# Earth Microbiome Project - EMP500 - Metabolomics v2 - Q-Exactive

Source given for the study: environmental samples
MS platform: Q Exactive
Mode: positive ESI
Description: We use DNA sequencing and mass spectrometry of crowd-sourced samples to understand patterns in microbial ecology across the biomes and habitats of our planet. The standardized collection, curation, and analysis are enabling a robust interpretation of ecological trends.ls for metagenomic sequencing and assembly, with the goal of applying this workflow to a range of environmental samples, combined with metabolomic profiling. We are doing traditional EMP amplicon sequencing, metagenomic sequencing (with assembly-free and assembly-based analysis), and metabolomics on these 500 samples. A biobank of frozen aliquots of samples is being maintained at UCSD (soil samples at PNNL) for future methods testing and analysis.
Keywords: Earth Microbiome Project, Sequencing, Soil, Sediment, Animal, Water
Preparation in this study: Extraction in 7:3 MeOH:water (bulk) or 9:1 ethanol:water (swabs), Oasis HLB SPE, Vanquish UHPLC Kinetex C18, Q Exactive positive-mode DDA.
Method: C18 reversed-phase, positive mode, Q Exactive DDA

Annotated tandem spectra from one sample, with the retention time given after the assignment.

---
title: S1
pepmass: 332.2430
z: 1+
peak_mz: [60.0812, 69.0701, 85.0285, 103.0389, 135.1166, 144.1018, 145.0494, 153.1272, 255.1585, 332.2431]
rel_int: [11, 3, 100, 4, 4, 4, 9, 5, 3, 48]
ann: ["C3H10N+", null, "C4H5O2+", "C4H7O3+", null, null, "C6H9O4+ (C11H25NO lost)", "C10H17O+ (C7H17NO4 lost)", null, "C17H34NO5+ (precursor)"]
ID: CAR 10:0;O, C17H33NO5, [M+H]+; acylcarnitine by its class-specific fragments. The places of the oxygens and of any double bond are not determined. RT 235 s.

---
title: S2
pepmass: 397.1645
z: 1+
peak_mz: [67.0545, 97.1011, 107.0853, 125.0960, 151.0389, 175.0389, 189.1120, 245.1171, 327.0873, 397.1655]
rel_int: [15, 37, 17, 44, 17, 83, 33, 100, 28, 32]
ann: ["C5H7+", "C7H13+", "C8H11+", "C8H13O+", "C8H7O3+", "C10H7O3+", "C9H17O4+", "C15H17O3+ (C8H8O3 lost)", null, "C23H25O6+ (precursor)"]
ID: Best ion formula, uncertain: C23H25O6+. (p = 0.56). RT 274 s.

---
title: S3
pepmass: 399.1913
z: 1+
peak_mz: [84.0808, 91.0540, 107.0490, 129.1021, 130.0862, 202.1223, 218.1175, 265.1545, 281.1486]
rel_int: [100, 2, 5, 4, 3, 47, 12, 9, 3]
ann: ["C5H10N+", null, "C7H7O+", "C6H13N2O+", null, "C13H16NO+ (C9H11NO4 lost)", "C13H16NO2+ (C9H11NO3 lost)", "C14H21N2O3+ (C8H6O2 lost)", null]
ID: Ion C22H27N2O5+, likely [M+H]+ of C22H26N2O5; structure open. (p = 1.00). RT 211 s.
Possible structures for C22H26N2O5 [M+H]+ (probability): O=C(Cc1ccccc1)NCCCCC(NC(=O)Cc1ccc(O)cc1)C(=O)O (in silico): 0.18 | not listed: 0.82

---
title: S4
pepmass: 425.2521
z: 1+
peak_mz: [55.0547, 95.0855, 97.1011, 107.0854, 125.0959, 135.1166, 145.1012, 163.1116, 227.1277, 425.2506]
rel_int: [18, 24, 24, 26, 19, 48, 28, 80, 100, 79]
ann: ["C4H7+", "C7H11+", "C7H13+", "C8H11+", "C8H13O+", "C10H15+", "C11H13+", "C11H15O+", "C12H19O4+ (C11H18O3 lost)", "C23H37O7+ (precursor)"]
ID: Ion C23H37O7+, likely [M+H]+ of C23H36O7; structure open. (p = 0.76). RT 291 s.

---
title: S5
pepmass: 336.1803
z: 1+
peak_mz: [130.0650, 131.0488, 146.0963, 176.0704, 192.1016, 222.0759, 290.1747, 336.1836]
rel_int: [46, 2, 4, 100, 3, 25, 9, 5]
ann: ["C9H8N+", null, "C10H12N+ (C8H14O5 lost)", "C10H10NO2+ (C8H16O3 lost)", null, "C11H12NO4+ (C7H14O lost)", "C17H24NO3+ (CH2O2 lost)", "C18H26NO5+ (precursor)"]
ID: Ion C18H26NO5+, likely [M+H]+ of C18H25NO5; structure open. Class: Carboxylic acids and derivatives. (p = 0.99). RT 205 s.
Possible structures for C18H25NO5 [M+H]+ (probability): CCCCCC(=O)CC(NC(Cc1ccccc1)C(=O)O)C(=O)O (in silico): 0.17 | not listed: 0.83

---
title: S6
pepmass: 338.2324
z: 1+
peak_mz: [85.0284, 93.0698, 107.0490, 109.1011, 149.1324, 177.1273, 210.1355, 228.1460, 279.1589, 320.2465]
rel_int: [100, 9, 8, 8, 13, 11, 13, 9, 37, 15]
ann: ["C4H5O2+", "C7H9+", "C7H7O+", "C8H13+", "C11H17+ (C8H15NO4 lost)", "C12H17O+ (C7H15NO3 lost)", null, null, "C16H23O4+ (C3H9N lost)", null]
ID: Level 3: CAR 12:3 | C19H31NO4 | [M+H]+. RT 296 s.

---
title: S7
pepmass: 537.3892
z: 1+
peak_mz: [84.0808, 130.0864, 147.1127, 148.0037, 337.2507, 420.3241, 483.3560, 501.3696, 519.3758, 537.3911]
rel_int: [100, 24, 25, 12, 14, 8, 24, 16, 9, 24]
ann: ["C5H10N+", "C6H12NO2+", "C6H15N2O2+", null, null, null, "C27H49NO6+•", "C30H49N2O4+ (2 H2O lost)", null, "C30H53N2O6+ (precursor)"]
ID: [M+H]+, C30H52N2O6, CC(CCC(=O)NC(CCCCN)C(=O)O)C1CCC2C3C(O)CC4CC(O)CCC4(C)C3CC(O)C12C, Lys-CA [level 2] Ambiguous: Lys-bMCA (CC(CCC(=O)NC(CCCCN)C(=O)O)C1CCC2C3C(O)C(O)C4CC(O)CCC4(C)C3CCC12C) fits too. RT 248 s.

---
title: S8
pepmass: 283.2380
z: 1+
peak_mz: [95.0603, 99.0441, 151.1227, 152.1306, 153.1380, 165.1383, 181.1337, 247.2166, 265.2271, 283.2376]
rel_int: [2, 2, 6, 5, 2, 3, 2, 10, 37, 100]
ann: ["C5H7N2+ (C11H24O2 lost)", "C5H7O2+ (C11H24N2 lost)", "C9H15N2+ (C7H16O2 lost)", null, "C9H17N2+ (C7H14O2 lost)", "C10H17N2+ (C6H14O2 lost)", "C10H17N2O+ (C6H14O lost)", "C16H27N2+ (2 H2O lost)", "C16H29N2O+ (H2O lost)", "C16H31N2O2+ (precursor)"]
ID: Ion formula C16H31N2O2+; adduct and structure open. (p = 0.99). RT 241 s.

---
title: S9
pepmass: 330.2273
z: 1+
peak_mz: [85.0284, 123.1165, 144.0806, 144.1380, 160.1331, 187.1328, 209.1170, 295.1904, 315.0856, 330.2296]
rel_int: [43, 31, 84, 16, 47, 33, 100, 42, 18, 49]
ann: ["C4H5O2+", "C9H15+", "C10H10N+ (C7H22O5 lost)", "C8H18NO+ (C9H14O4 lost)", "C8H18NO2+ (C9H14O3 lost)", "C10H19O3+ (C7H13NO2 lost)", null, "C17H27O4+ (H2O + NH3 lost)", null, "C17H32NO5+ (precursor)"]
ID: [M+H]+ of CAR 10:1;O, C17H31NO5 (rule-based lipid annotation). RT 242 s.

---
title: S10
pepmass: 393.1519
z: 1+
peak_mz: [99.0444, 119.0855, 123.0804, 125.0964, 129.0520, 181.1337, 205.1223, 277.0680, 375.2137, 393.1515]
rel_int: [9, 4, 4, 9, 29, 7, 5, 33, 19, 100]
ann: ["C5H7O2+", "C9H11+", "C8H11O+", "C8H13O+", "C4H10NaO3+", null, "C13H17O2+ (C5H9NaO6 lost)", "C12H14NaO6+ (C6H12O2 lost)", null, "C18H26NaO8+ (precursor)"]
ID: Ion C18H26NaO8+, likely [M+Na]+ of C18H26O8; structure open. Class: Benzene and substituted derivatives. (p = 0.90). RT 221 s.
Possible structures for C18H26O8 [M+Na]+ (probability): CCOCCOCCOC(=O)c1ccccc1C(=O)OCCOCCO (in silico): 0.18 | not listed: 0.82

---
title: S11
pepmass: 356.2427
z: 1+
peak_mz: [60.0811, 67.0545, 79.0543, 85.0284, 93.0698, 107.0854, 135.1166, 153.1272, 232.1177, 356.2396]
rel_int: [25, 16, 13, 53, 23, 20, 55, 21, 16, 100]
ann: ["C3H10N+", "C5H7+", "C6H7+", "C4H5O2+", "C7H9+", "C8H11+", "C10H15+", "C10H17O+", "C10H18NO5+ (C9H16 lost)", "C19H34NO5+ (precursor)"]
ID: Lipid: CAR 12:2;O (C19H33NO5, [M+H]+). RT 257 s.

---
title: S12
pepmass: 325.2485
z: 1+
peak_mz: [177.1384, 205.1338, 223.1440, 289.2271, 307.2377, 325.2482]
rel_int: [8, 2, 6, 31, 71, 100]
ann: ["C11H17N2+ (C7H16O3 lost)", null, "C12H19N2O2+ (C6H14O lost)", "C18H29N2O+ (2 H2O lost)", "C18H31N2O2+ (H2O lost)", "C18H33N2O3+ (precursor)"]
ID: Ion C18H33N2O3+, likely [M+H]+ of C18H32N2O3; structure open. (p = 0.91). RT 227 s.

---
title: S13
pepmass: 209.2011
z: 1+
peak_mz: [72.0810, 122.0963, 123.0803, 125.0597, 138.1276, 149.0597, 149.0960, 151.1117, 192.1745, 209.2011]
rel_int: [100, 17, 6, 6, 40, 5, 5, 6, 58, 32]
ann: ["C4H10N+ (C9H15N lost)", "C8H12N+ (C5H13N lost)", null, null, "C9H16N+ (C4H9N lost)", null, null, null, "C13H22N+ (NH3 lost)", "C13H25N2+ (precursor)"]
ID: Ion C13H25N2+, likely [M+H]+ of C13H24N2; structure open. (p = 0.93). RT 251 s.

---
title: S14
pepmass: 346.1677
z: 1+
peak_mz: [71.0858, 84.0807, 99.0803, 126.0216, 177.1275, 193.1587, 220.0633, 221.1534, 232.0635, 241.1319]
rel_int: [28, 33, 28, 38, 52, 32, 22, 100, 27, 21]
ann: ["C5H11+", "C5H10N+", "C6H11O+", "C2H8NO3S+", "C12H17O+ (C4H11NO4S lost)", "C13H21O+ (C3H7NO4S lost)", "C8H14NO4S+ (C8H14O lost)", "C14H21O2+ (C2H7NO3S lost)", "C9H14NO4S+ (C7H14O lost)", null]
ID: Ion formula C16H28NO5S+; adduct and structure open. (p = 0.99). RT 186 s.

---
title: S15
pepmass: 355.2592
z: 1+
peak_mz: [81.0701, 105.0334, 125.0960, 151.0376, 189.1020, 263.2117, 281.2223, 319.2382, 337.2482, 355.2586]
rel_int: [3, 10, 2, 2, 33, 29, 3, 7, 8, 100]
ann: ["C6H9+", "C7H5O+", "C8H13O+", null, "C11H13N2O+ (C8H22O3 lost)", "C16H27N2O+ (C3H8O3 lost)", "C16H29N2O2+ (C3H6O2 lost)", "C19H31N2O2+ (2 H2O lost)", "C19H33N2O3+ (H2O lost)", "C19H35N2O4+ (precursor)"]
ID: Ion C19H35N2O4+, likely [M+H]+ of C19H34N2O4; structure open. (p = 0.82). RT 224 s.

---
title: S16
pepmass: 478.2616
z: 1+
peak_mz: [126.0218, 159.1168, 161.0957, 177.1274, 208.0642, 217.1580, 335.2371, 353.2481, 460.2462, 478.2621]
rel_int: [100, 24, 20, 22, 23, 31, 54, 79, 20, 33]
ann: ["C2H8NO3S+", "C12H15+", "C11H13O+", "C12H17O+", "C7H14NO4S+", "C15H21O+", "C24H31O+ (C2H9NO4S lost)", "C24H33O2+ (C2H7NO3S lost)", null, "C26H40NO5S+ (precursor)"]
ID: Ion C26H40NO5S+, likely [M+H]+ of C26H39NO5S; structure open. (p = 0.88). RT 286 s.
Possible structures (probability): CC(CCC(=O)NCCS(=O)(=O)O)C1CCC2C3C=CC4=CC(=O)CCC4(C)C3CCC12C as [M+H]+ (in silico): 0.17 | CC(CCC(=O)NCCS(=O)(=O)O)C1CCC2C3C(O)CC4=CC(=O)CCC4(C)C3CCC12C as [M+H-H2O]+: 0.06 | not listed: 0.77

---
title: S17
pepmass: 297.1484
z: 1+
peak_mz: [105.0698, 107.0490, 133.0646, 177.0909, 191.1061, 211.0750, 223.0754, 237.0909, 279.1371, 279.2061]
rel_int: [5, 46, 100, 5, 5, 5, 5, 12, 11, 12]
ann: ["C8H9+ (C11H12O3 lost)", "C7H7O+ (C12H14O2 lost)", "C9H9O+ (C10H12O2 lost)", null, null, null, null, null, "C19H19O2+ (H2O lost)", null]
ID: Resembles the [M+H-H2O]+ spectrum of Enterolactone (O=C1OCC(Cc2cccc(O)c2)C1Cc1cccc(O)c1, m/z 281.1172); the precursor differs by +CH4. That gives C19H21O3+. Treat the relationship as a lead only. RT 205 s.

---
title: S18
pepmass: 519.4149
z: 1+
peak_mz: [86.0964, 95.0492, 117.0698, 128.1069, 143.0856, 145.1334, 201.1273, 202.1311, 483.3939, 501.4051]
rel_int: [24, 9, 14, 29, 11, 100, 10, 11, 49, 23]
ann: ["C5H12N+", "C6H7O+", "C9H9+", "C7H14NO+", "C11H11+", "C7H17N2O+", "C14H17O+", null, "C31H51N2O2+ (2 H2O lost)", "C31H53N2O3+ (H2O lost)"]
ID: Ion C31H55N2O4+, likely [M+H]+ of C31H54N2O4; structure open. (p = 0.89). RT 285 s.
Possible structures for C31H54N2O4 [M+H]+ (probability): CC(=O)NCCCCCNC(=O)CCC(C)C1CCC2C3CCC4CC(O)CCC4(C)C3CC(O)C12C (in silico): 0.20 | CC(=O)NCCCCCNC(=O)CCC(C)C1CCC2C3CC(O)C4CC(O)CCC4(C)C3CCC12C (in silico): 0.04 | not listed: 0.76

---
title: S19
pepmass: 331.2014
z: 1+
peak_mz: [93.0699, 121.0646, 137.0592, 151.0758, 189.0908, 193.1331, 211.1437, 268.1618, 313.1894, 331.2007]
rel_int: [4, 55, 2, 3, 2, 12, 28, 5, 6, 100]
ann: ["C7H9+", "C8H9O+", null, "C9H11O2+ (C10H16N2O lost)", null, "C11H17N2O+ (C8H10O2 lost)", "C11H19N2O2+ (C8H8O lost)", null, null, "C19H27N2O3+ (precursor)"]
ID: Best ion formula, uncertain: C19H27N2O3+. (p = 0.77). RT 191 s.

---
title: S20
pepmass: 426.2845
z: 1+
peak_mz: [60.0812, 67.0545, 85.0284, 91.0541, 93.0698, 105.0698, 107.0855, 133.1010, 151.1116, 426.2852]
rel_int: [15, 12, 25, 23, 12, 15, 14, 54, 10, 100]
ann: ["C3H10N+", "C5H7+", "C4H5O2+", "C7H7+", "C7H9+", "C8H9+", "C8H11+", "C10H13+", "C10H15O+", "C23H40NO6+ (precursor)"]
ID: CAR 16:3;O2, C23H39NO6, [M+H]+; acylcarnitine by its class-specific fragments. RT 242 s.

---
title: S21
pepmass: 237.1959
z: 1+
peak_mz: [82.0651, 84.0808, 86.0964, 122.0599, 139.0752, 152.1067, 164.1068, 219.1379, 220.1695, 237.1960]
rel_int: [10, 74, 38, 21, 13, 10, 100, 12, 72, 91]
ann: ["C5H8N+ (C9H17NO lost)", "C5H10N+ (C9H15NO lost)", "C5H12N+ (C9H13NO lost)", "C7H8NO+ (C7H17N lost)", null, "C9H14NO+ (C5H11N lost)", "C10H14NO+ (C4H11N lost)", null, "C14H22NO+ (NH3 lost)", "C14H25N2O+ (precursor)"]
ID: Ion C14H25N2O+, likely [M+H]+ of C14H24N2O; structure open. (p = 0.85). RT 217 s.

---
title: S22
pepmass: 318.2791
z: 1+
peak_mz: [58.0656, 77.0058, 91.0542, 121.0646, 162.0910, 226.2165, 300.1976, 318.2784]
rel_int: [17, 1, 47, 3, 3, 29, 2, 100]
ann: ["C3H8N+", null, "C7H7+", "C8H9O+ (C13H27N lost)", "C10H12NO+ (C11H24 lost)", "C14H28NO+ (C7H8 lost)", null, "C21H36NO+ (precursor)"]
ID: Ion formula C21H36NO+; adduct and structure open. Class: Benzene and substituted derivatives. (p = 1.00). RT 279 s.

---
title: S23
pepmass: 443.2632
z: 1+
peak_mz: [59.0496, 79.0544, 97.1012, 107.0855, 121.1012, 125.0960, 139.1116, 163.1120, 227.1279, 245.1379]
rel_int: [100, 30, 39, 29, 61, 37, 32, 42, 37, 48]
ann: ["C3H7O+", "C6H7+", "C7H13+", "C8H11+", "C9H13+", "C8H13O+", "C9H15O+", "C11H15O+", "C12H19O4+", "C12H21O5+ (C11H18O3 lost)"]
ID: Best ion formula, uncertain: C23H39O8+. This ion alone may not settle the call. (p = 0.68). RT 269 s.

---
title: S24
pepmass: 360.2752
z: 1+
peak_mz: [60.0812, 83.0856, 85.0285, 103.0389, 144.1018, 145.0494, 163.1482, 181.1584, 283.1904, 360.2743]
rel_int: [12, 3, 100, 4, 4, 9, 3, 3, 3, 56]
ann: ["C3H10N+", null, "C4H5O2+", null, null, "C6H9O4+", null, null, null, "C19H38NO5+ (precursor)"]
ID: Fragments are those of a acylcarnitine. Mass fits CAR 12:0;O, C19H37NO5, as [M+H]+. RT 285 s.

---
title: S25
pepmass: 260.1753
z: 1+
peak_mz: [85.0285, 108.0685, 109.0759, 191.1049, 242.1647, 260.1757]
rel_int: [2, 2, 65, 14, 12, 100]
ann: [null, null, "C6H9N2+ (C9H13NO lost)", "C10H13N3O+•", "C15H20N3+ (H2O lost)", "C15H22N3O+ (precursor)"]
ID: Best ion formula, uncertain: C15H22N3O+. (p = 0.70). RT 209 s.

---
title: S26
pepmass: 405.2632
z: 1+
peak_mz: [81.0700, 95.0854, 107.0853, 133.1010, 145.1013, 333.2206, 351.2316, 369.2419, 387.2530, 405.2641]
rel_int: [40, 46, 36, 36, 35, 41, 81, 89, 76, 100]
ann: ["C6H9+", "C7H11+", "C8H11+", "C10H13+", "C11H13+", null, "C24H31O2+ (3 H2O lost)", "C24H33O3+ (2 H2O lost)", "C24H35O4+ (H2O lost)", "C24H37O5+ (precursor)"]
ID: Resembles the [M+H-H2O]+ spectrum of cholic acid (CC(CCC(=O)O)C1CCC2C3C(O)CC4CC(O)CCC4(C)C3CC(O)C12C, m/z 391.2843); the precursor differs by +O -H2. Ion formula C24H37O5+. Likely change: CH2 oxidized to a carbonyl. The link is tentative. RT 290 s.

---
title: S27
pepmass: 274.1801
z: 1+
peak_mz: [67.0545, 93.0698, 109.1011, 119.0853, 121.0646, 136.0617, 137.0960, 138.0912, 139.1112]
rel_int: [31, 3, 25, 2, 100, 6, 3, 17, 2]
ann: ["C5H7+", "C7H9+ (C10H15NO2 lost)", null, "C9H11+ (C8H13NO2 lost)", "C8H9O+ (C9H15NO lost)", null, "C9H13O+ (C8H11NO lost)", "C8H12NO+ (C9H12O lost)", "C9H15O+ (C8H9NO lost)"]
ID: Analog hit: 3-hydroxynonanoyl tyramine | CCCCCCC(O)CC(=O)NCCc1ccc(O)cc1 | [M+H-H2O]+ | delta -2.0157 | -H2. Ion formula C17H24NO2+. The link is tentative. RT 190 s.

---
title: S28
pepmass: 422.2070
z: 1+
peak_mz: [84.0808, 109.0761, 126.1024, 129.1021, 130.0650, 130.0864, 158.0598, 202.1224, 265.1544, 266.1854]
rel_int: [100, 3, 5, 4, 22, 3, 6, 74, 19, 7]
ann: ["C5H10N+", null, "C6H12N3+", "C6H13N2O+", "C9H8N+", null, "C10H8NO+", "C13H16NO+", "C14H21N2O3+ (C10H7NO lost)", null]
ID: Ion C24H28N3O4+, likely [M+H]+ of C24H27N3O4; structure open. Class: Carboxylic acids and derivatives. (p = 0.99). RT 252 s.
Possible structures for C24H27N3O4 [M+H]+ (probability): O=C(Cc1ccccc1)NCCCCC(NC(=O)Cc1c[nH]c2ccccc12)C(=O)O (in silico): 0.18 | not listed: 0.82

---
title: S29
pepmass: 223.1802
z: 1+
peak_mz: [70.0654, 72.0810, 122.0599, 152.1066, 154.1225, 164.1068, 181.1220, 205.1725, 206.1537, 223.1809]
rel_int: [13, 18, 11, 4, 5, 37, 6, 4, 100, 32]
ann: ["C4H8N+ (C9H15NO lost)", "C4H10N+ (C9H13NO lost)", "C7H8NO+ (C6H15N lost)", "C9H14NO+ (C4H9N lost)", "C9H16NO+ (C4H7N lost)", "C10H14NO+ (C3H9N lost)", null, null, "C13H20NO+ (NH3 lost)", "C13H23N2O+ (precursor)"]
ID: Ion C13H23N2O+, likely [M+H]+ of C13H22N2O; structure open. (p = 0.98). RT 204 s.

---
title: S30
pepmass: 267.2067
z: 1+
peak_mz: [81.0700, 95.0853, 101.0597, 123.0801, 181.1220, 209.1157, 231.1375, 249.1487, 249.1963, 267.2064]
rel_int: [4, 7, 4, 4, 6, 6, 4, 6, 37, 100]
ann: ["C6H9+ (C9H18N2O2 lost)", "C7H11+ (C8H16N2O2 lost)", "C5H9O2+ (C10H18N2 lost)", "C8H11O+ (C7H16N2O lost)", "C11H17O2+ (C4H10N2 lost)", null, null, null, "C15H25N2O+ (H2O lost)", "C15H27N2O2+ (precursor)"]
ID: Ion formula C15H27N2O2+; adduct and structure open. (p = 0.94). RT 219 s.

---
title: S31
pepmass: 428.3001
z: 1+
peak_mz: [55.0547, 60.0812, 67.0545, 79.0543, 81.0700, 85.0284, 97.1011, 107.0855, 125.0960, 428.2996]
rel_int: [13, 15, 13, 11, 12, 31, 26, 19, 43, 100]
ann: ["C4H7+", "C3H10N+", "C5H7+", "C6H7+", "C6H9+", "C4H5O2+", "C7H13+", "C8H11+", "C8H13O+", "C23H42NO6+ (precursor)"]
ID: CAR 16:2;O2, C23H41NO6, [M+H]+; acylcarnitine by its class-specific fragments. The places of the oxygens and of any double bond are not determined. RT 265 s.

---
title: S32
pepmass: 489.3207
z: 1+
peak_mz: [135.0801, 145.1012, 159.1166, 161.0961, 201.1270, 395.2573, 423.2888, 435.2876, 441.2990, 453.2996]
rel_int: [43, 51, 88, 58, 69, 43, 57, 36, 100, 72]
ann: ["C9H11O+", "C11H13+", "C12H15+", "C11H13O+", "C14H17O+", "C26H35O3+ (C3H10O3 lost)", "C28H39O3+ (CH6O3 lost)", null, "C28H41O4+ (CH4O2 lost)", "C29H41O4+ (2 H2O lost)"]
ID: Ion formula C29H45O6+; adduct and structure open. (p = 1.00). RT 236 s.

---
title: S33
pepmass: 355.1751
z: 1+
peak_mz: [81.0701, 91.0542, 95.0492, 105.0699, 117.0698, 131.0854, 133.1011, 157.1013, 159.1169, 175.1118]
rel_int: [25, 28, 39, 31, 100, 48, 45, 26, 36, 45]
ann: ["C6H9+", "C7H7+", "C6H7O+", "C8H9+", "C9H9+", "C10H11+", "C10H13+", "C12H13+ (C6H14O7 lost)", "C12H15+ (C6H12O7 lost)", "C12H15O+ (C6H12O6 lost)"]
ID: Ion C18H27O7+, likely [M+H]+ of C18H26O7; structure open. (p = 0.92). RT 268 s.

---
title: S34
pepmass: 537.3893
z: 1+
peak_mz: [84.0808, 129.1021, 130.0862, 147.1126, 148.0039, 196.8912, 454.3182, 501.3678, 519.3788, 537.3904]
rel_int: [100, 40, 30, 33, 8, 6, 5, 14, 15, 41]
ann: ["C5H10N+", "C6H13N2O+", "C6H12NO2+", "C6H15N2O2+", null, null, null, "C30H49N2O4+ (2 H2O lost)", "C30H51N2O5+ (H2O lost)", "C30H53N2O6+ (precursor)"]
ID: Ion C30H53N2O6+, likely [M+H]+ of C30H52N2O6; structure open. (p = 0.94). RT 223 s.
Possible structures for C30H52N2O6 [M+H]+ (probability): Lys-bMCA, CC(CCC(=O)NC(CCCCN)C(=O)O)C1CCC2C3C(O)C(O)C4CC(O)CCC4(C)C3CCC12C (in silico): 0.07 | Lys-CA, CC(CCC(=O)NC(CCCCN)C(=O)O)C1CCC2C3C(O)CC4CC(O)CCC4(C)C3CC(O)C12C: 0.05 | not listed: 0.88

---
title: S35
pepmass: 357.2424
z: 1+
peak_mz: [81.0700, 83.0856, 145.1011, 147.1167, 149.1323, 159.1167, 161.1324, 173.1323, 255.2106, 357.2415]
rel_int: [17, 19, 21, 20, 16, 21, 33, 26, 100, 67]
ann: [null, null, "C11H13+", "C11H15+", "C11H17+", "C12H15+ (C11H18O3 lost)", "C12H17+ (C11H16O3 lost)", "C13H17+ (C10H16O3 lost)", "C19H27+ (C4H6O3 lost)", "C23H33O3+ (precursor)"]
ID: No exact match. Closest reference: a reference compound, CC(C=CC(=O)O)C1CCC2C3C(O)CC4CC(O)CCC4(C)C3CCC12C ([M+H-2H2O]+ 355.2632), shifted by +1.9793 (+O -CH2). That gives C23H33O3+. The formula is firmer than the structure. RT 287 s.

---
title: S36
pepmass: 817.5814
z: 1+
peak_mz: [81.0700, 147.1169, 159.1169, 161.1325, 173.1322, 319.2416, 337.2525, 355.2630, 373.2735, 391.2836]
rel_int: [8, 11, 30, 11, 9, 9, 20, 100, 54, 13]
ann: ["C6H9+", "C11H15+", "C12H15+", "C12H17+", "C13H17+", "C24H31+", "C24H33O+", "C24H35O2+", "C24H37O3+", "C24H39O4+"]
ID: Ion formula C48H81O10+; adduct and structure open. Class: Steroids and steroid derivatives. (p = 1.00). RT 283 s.
Possible structures for C24H40O5 [2M+H]+ (probability): Muricholic acid, CC(CCC(=O)O)C1CCC2C3C(O)C(O)C4CC(O)CCC4(C)C3CCC12C: 0.30 | not listed: 0.70
